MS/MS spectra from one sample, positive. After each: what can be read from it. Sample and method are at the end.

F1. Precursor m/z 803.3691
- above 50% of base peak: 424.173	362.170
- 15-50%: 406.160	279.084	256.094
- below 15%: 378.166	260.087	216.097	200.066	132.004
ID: Unknown. RT = 13.7 min

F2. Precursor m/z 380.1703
- above 50% of base peak: 202.107 [C9H16NO4+]	137.060 [C8H9O2+]	88.040 [C3H6NO2+]
- 15-50%: 380.169 [C19H26NO7+ precursor]	334.164	218.118 [C13H16NO2+]	179.070 [C10H11O3+]	138.019 [C6H4NO3+]	95.086 [C7H11+]	93.070 [C7H9+]
ID: Likely formula C19H25NO7 ([M+H]+, ion C19H26NO7+). RT = 12.8 min

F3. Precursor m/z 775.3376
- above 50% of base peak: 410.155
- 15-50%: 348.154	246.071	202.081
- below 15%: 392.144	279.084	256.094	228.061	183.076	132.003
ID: No confident match or formula. RT = 13.2 min

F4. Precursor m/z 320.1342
- above 50% of base peak: 234.113	138.019 [C6H4NO3+]	86.097 [C5H12N+]
- 15-50%: 242.102 [C11H16NO5+ (C2H6O3 lost)]	196.097 [C10H14NO3+]	156.029 [C6H6NO4+]	146.118 [C7H16NO2+]	139.003	128.034 [C5H6NO3+]	123.081 [C8H11O+]
ID: The ion is C13H22NO8+. RT = 12.5 min

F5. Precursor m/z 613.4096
- above 50% of base peak: 137.096 [C9H13O+]	123.081 [C8H11O+]	121.101 [C9H13+]	109.102 [C8H13+]	107.086 [C8H11+]	99.081	95.086 [C7H11+]	93.070 [C7H9+]
- 15-50%: 119.086 [C9H11+]	105.070 [C8H9+]
ID: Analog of carbenoxolone (CC1(C(=O)O)CCC2(C)CCC3(C)C(=CC(=O)C4C5(C)CCC(OC(=O)CCC(=O)O)C(C)(C)C5CCC43C)C2C1); mass difference +42.0470, +C3H6. Formula C37H56O7, [M+H]+. Treat the relationship as a lead only. RT = 13.4 min

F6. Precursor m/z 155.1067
- above 50% of base peak: 95.086 [C7H11+ (C2H4O2 lost)]	81.071 [C6H9+ (C3H6O2 lost)]
- 15-50%: 131.974	113.964	90.948	72.938
- below 15%: 123.081 [C8H11O+ (CH4O lost)]	108.959	93.070 [C7H9+ (C2H6O2 lost)]	71.050 [C4H7O+ (C5H8O lost)]
ID: The ion is C9H15O2+. RT = 12.1 min

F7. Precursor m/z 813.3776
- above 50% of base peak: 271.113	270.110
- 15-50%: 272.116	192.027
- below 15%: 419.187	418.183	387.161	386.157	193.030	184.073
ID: Unassigned. RT = 14.0 min

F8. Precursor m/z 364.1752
- above 50% of base peak: 232.097 [C13H14NO3+]	138.091 [C8H12NO+]	138.019 [C6H4NO3+]
- 15-50%: 364.175 [C19H26NO6+ precursor]	318.170 [C18H24NO4+ (CH2O2 lost)]	270.097 [C12H16NO6+ (C7H10 lost)]	252.087 [C12H14NO5+]	242.102 [C11H16NO5+]	156.029 [C6H6NO4+]	121.065 [C8H9O+]
ID: Likely formula C19H25NO6 ([M+H]+, ion C19H26NO6+). RT = 12.6 min

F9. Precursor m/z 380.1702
- above 50% of base peak: 240.123 [C12H18NO4+]	154.050 [C7H8NO3+]	97.065 [C6H9O+]
- 15-50%: 286.128 [C13H20NO6+ (C6H6O lost)]	112.040 [C5H6NO2+]	88.040 [C3H6NO2+]
- below 15%: 232.097 [C13H14NO3+]	226.107 [C11H16NO4+]	202.107 [C9H16NO4+]	138.019 [C6H4NO3+]
ID: Likely formula C19H25NO7 ([M+H]+, ion C19H26NO7+). RT = 13.8 min

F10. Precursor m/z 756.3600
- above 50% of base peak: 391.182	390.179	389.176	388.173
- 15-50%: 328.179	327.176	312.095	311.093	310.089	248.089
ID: No annotation. RT = 13.3 min

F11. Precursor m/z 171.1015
- above 50% of base peak: 99.045 [C5H7O2+ (C4H8O lost)]	73.065 [C4H9O+ (C5H6O2 lost)]
- 15-50%: 125.096 [C8H13O+ (CH2O2 lost)]	107.086 [C8H11+ (CH2O2 + H2O lost)]	71.050 [C4H7O+]
- below 15%: 171.102 [C9H15O3+ precursor]	153.091 [C9H13O2+ (H2O lost)]	117.055 [C5H9O3+ (C4H6 lost)]	109.102 [C8H13+ (CH2O3 lost)]	83.050 [C5H7O+ (C4H8O2 lost)]
ID: The ion is C9H15O3+. RT = 12.1 min

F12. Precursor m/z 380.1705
- above 50% of base peak: 202.107 [C9H16NO4+]	88.040 [C3H6NO2+]
- 15-50%: 362.159 [C19H24NO6+ (H2O lost)]	218.118 [C13H16NO2+]	216.123 [C10H18NO4+]	210.112 [C11H16NO3+]	179.070 [C10H11O3+]	150.055 [C8H8NO2+]	123.081 [C8H11O+]	95.086 [C7H11+]
ID: Likely formula C19H25NO7 ([M+H]+, ion C19H26NO7+). RT = 12.2 min

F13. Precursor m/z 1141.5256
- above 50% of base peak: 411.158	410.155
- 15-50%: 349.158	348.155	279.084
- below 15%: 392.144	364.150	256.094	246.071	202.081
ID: No annotation. RT = 13.2 min

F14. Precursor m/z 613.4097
- above 50% of base peak: 137.096 [C9H13O+]	123.081 [C8H11O+]	121.101 [C9H13+]	119.086 [C9H11+]	109.102 [C8H13+]	107.086 [C8H11+]	105.070 [C8H9+]	99.081	95.086 [C7H11+]	93.070 [C7H9+]
ID: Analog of carbenoxolone (CC1(C(=O)O)CCC2(C)CCC3(C)C(=CC(=O)C4C5(C)CCC(OC(=O)CCC(=O)O)C(C)(C)C5CCC43C)C2C1); mass difference +42.0470, +C3H6. So [M+H]+ of C37H56O7. The scaffold is a hypothesis. RT = 13.0 min

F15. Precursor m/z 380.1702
- above 50% of base peak: 202.107 [C9H16NO4+]	138.019 [C6H4NO3+]	88.040 [C3H6NO2+]
- 15-50%: 334.201	256.118 [C12H18NO5+]	234.112 [C13H16NO3+]	151.075 [C9H11O2+]	123.081 [C8H11O+]	95.086 [C7H11+]	81.034 [C5H5O+]
ID: The ion is C19H26NO7+. RT = 13.7 min

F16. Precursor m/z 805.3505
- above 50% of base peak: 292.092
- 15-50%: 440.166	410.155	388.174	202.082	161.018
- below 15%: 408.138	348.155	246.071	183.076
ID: No annotation. RT = 13.8 min

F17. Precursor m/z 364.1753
- above 50% of base peak: 248.128 [C14H18NO3+]	170.045 [C7H8NO4+]
- 15-50%: 328.154 [C19H22NO4+ (2 H2O lost)]	230.117 [C14H16NO2+]	222.076 [C11H12NO4+]	204.065 [C11H10NO3+]	152.034 [C7H6NO3+]
- below 15%: 250.071 [C12H12NO5+]	180.065 [C9H10NO3+]	138.055 [C7H8NO2+]
ID: Likely formula C19H25NO6 ([M+H]+, ion C19H26NO6+). RT = 13.7 min

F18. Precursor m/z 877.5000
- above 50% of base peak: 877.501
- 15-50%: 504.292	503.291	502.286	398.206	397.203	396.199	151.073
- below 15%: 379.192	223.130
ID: Unknown. RT = 12.2 min

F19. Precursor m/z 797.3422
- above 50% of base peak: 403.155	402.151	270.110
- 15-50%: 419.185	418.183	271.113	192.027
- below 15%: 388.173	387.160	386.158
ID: Unknown. RT = 13.8 min

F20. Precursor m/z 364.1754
- above 50% of base peak: 248.128 [C14H18NO3+]	170.045 [C7H8NO4+]
- 15-50%: 242.102 [C11H16NO5+]	232.097 [C13H14NO3+]	230.118 [C14H16NO2+]	222.076 [C11H12NO4+]	163.075 [C10H11O2+]	152.034 [C7H6NO3+]	138.019 [C6H4NO3+]	135.081 [C9H11O+]
ID: The ion is C19H26NO6+. RT = 12.2 min

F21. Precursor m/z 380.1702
- above 50% of base peak: 216.123 [C10H18NO4+]	202.107 [C9H16NO4+]	123.081 [C8H11O+]	88.040 [C3H6NO2+]
- 15-50%: 334.165 [C18H24NO5+ (CH2O2 lost)]	210.113 [C11H16NO3+]	188.128 [C9H18NO3+]	179.070 [C10H11O3+]	95.086 [C7H11+]	81.034 [C5H5O+]
ID: Likely formula C19H25NO7 ([M+H]+, ion C19H26NO7+). RT = 13.3 min

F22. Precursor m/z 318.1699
- above 50% of base peak: 240.087	222.076 [C11H12NO4+ (C7H12 lost)]
- 15-50%: 108.081 [C7H10N+]
- below 15%: 318.170 [C18H24NO4+ precursor]	248.128 [C14H18NO3+ (C4H6O lost)]	204.065	170.045 [C7H8NO4+]	152.034 [C7H6NO3+]	136.076 [C8H10NO+]
ID: The ion is C18H24NO4+. RT = 13.9 min

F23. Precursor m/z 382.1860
- above 50% of base peak: 232.097 [C13H14NO3+]	138.091 [C8H12NO+]	138.019 [C6H4NO3+]
- 15-50%: 364.175 [C19H26NO6+ (H2O lost)]	346.165 [C19H24NO5+ (2 H2O lost)]	318.170 [C18H24NO4+ (CH2O2 + H2O lost)]	270.097 [C12H16NO6+]	252.087 [C12H14NO5+]	242.102 [C11H16NO5+]	176.071 [C10H10NO2+]
ID: Likely formula C19H27NO7 ([M+H]+, ion C19H28NO7+). RT = 12.5 min

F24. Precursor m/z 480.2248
- above 50% of base peak: 202.108 [C9H16NO4+]	123.081 [C8H11O+]	88.040 [C3H6NO2+]
- 15-50%: 247.097 [C14H15O4+]	115.039 [C5H7O3+]	95.086 [C7H11+]	81.034 [C5H5O+]
- below 15%: 165.091 [C10H13O2+]	123.044 [C7H7O2+]	87.045 [C4H7O2+]
ID: Likely formula C24H33NO9 ([M+H]+, ion C24H34NO9+). RT = 13.2 min

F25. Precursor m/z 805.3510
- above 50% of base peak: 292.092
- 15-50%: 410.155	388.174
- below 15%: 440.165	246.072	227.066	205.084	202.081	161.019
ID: Not annotated. RT = 14.0 min

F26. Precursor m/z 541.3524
- above 50% of base peak: 187.112 [C13H15O+]	163.112 [C11H15O+]	127.039 [C6H7O3+]	123.081 [C8H11O+]	121.065 [C8H9O+]	107.086 [C8H11+]	95.086 [C7H11+]	93.070 [C7H9+]	83.050 [C5H7O+]
- 15-50%: 119.086 [C9H11+]
ID: The ion is C33H49O6+. RT = 12.3 min

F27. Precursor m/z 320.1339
- above 50% of base peak: 86.097 [C5H12N+]
- 15-50%: 260.113 [C11H18NO6+ (C2H4O2 lost)]	224.092 [C11H14NO4+ (C2H8O4 lost)]	196.097 [C10H14NO3+]	146.118 [C7H16NO2+]	129.018 [C5H5O4+]	128.034 [C5H6NO3+]	105.070 [C8H9+]
- below 15%: 256.118 [C12H18NO5+ (CH2O2 + H2O lost)]	242.102 [C11H16NO5+ (C2H6O3 lost)]
ID: The ion is C13H22NO8+. RT = 11.9 min

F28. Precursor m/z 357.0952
- above 50% of base peak: 241.047 [C12H10NaO4+]	219.065 [C12H11O4+]
- 15-50%: 357.091 [C17H18NaO7+ precursor]	139.037 [C5H8NaO3+]	105.070 [C8H9+]
- below 15%: 227.104 [C13H16NaO2+]	218.090	205.122 [C13H17O2+]	191.070 [C11H11O3+]	186.075
ID: Likely formula C17H18O7 ([M+Na]+, ion C17H18NaO7+). RT = 11.9 min

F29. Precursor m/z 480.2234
- above 50% of base peak: 202.107 [C9H16NO4+]	123.081 [C8H11O+]	95.086 [C7H11+]
- 15-50%: 174.113 [C8H16NO3+]	156.102 [C8H14NO2+]	105.070 [C8H9+]	88.040 [C3H6NO2+]	81.034 [C5H5O+]
- below 15%: 115.039 [C5H7O3+]	81.070 [C6H9+]
ID: Likely formula C24H33NO9 ([M+H]+, ion C24H34NO9+). RT = 12.8 min

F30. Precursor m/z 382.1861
- above 50% of base peak: 240.123 [C12H18NO4+]	154.050 [C7H8NO3+]	97.065 [C6H9O+]
- 15-50%: 286.128 [C13H20NO6+ (C6H8O lost)]	112.040 [C5H6NO2+]
- below 15%: 364.175	232.097 [C13H14NO3+]	226.107 [C11H16NO4+]	198.112 [C10H16NO3+]	88.040 [C3H6NO2+]
ID: Likely formula C19H27NO7 ([M+H]+, ion C19H28NO7+). RT = 14.2 min

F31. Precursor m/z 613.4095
- above 50% of base peak: 127.112 [C8H15O+]	123.081 [C8H11O+]	119.086 [C9H11+]	107.086 [C8H11+]	105.070 [C8H9+]	95.086 [C7H11+]	93.070 [C7H9+]
- 15-50%: 133.101 [C10H13+]	121.101 [C9H13+]	121.065 [C8H9O+]
ID: The ion is C37H57O7+. RT = 12.8 min

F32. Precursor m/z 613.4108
- above 50% of base peak: 613.408 [C37H57O7+ precursor]	127.112 [C8H15O+]	123.081 [C8H11O+]	121.102 [C9H13+]	121.065 [C8H9O+]	107.086 [C8H11+]	105.070 [C8H9+]	95.086 [C7H11+]	93.070 [C7H9+]
- 15-50%: 119.086 [C9H11+]
ID: The ion is C37H57O7+. RT = 12.8 min

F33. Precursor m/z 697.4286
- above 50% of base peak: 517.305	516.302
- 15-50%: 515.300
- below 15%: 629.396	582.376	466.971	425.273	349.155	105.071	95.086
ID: Unassigned. RT = 12.6 min

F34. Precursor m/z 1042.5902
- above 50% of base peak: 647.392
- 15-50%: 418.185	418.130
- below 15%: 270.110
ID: Unassigned. RT = 13.8 min

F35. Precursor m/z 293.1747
- above 50% of base peak: 105.070 [C8H9+]
- 15-50%: 233.154 [C15H21O2+ (C2H4O2 lost)]	233.081
- below 15%: 293.173 [C17H25O4+ precursor]	95.086 [C7H11+]	95.050 [C6H7O+]	93.071 [C7H9+]	81.070 [C6H9+]	79.055 [C6H7+]	71.086 [C5H11+]
ID: Likely formula C17H24O4 ([M+H]+, ion C17H25O4+). RT = 12.4 min

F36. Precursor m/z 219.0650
- above 50% of base peak: 219.065 [C12H11O4+ precursor]
- 15-50%: 191.070 [C11H11O3+ (CO lost)]
- below 15%: 167.034 [C8H7O4+ (C4H4 lost)]	163.075 [C10H11O2+ (C2O2 lost)]	145.101	135.080 [C9H11O+ (C3O3 lost)]	131.086 [C10H11+ (C2O4 lost)]	121.029 [C7H5O2+ (C5H6O2 lost)]	105.070 [C8H9+]	91.055 [C7H7+]
ID: The ion is C12H11O4+. RT = 11.9 min

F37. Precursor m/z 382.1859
- above 50% of base peak: 364.174	232.097 [C13H14NO3+]	202.107 [C9H16NO4+]	138.091 [C8H12NO+]	138.019 [C6H4NO3+]	88.040 [C3H6NO2+]
- 15-50%: 346.165 [C19H24NO5+ (2 H2O lost)]	242.102 [C11H16NO5+]	156.029 [C6H6NO4+]	154.050 [C7H8NO3+]
ID: Likely formula C19H27NO7 ([M+H]+, ion C19H28NO7+). RT = 13.2 min

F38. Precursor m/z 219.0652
- above 50% of base peak: 219.065 [C12H11O4+ precursor]	105.070 [C8H9+]
- 15-50%: 191.070 [C11H11O3+ (CO lost)]	135.081 [C9H11O+ (C3O3 lost)]	91.055 [C7H7+]
- below 15%: 201.164	167.034 [C8H7O4+ (C4H4 lost)]	145.101	131.086 [C10H11+ (C2O4 lost)]	109.102
ID: The ion is C12H11O4+. RT = 12.4 min

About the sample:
Source given for the study: Streptomyces
MS platform: Q Exactive
Extract: methanol
Genotype: wild type
Title: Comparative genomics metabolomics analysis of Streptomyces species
